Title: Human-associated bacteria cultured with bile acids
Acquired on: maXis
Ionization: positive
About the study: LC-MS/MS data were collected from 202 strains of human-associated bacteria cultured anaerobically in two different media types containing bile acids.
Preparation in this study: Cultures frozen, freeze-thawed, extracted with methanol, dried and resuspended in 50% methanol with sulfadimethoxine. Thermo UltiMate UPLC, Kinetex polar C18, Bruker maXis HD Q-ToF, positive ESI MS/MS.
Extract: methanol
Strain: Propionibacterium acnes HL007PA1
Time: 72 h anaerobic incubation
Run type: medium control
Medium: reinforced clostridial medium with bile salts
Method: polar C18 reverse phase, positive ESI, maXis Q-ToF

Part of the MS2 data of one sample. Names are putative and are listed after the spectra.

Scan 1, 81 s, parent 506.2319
s, >20%	84.0239 [C4H3FN+], 84.0608, 86.0403 [C4H5FN+], 116.0517, 129.0885, 150.0745, 180.0544 [C6H5FN6+•], 180.0903, 182.1053, 198.1012 [C7H11FN6+•], 201.1138, 209.0759 [C15H10F+], 210.0646 [C10H6N6+•], 216.1103 [C7H14N5O3+], 217.0736 [C7H10FN4O3+], 217.1178, 225.1139, 227.0901 [C7H11N6O3+], 234.1188, 279.1246, 281.1371 [C11H17N6O3+], 307.1211, 308.1299, 309.1301 [C20H18FO2+], 327.1511, 355.1444, 422.1894 [C24H25FN3O3+], 423.1873
Scan 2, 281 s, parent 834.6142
m, 5-20%	355.2573, 373.2680, 432.2765, 449.2834 [C33H37O+]
s, >20%	431.2727 [C33H35+]

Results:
1 (506.2319): Best formula C26H28FN7O3 as [M+H]+; not identified further.
2 (834.6142): Best ion formula, uncertain: C48H84NO10+.
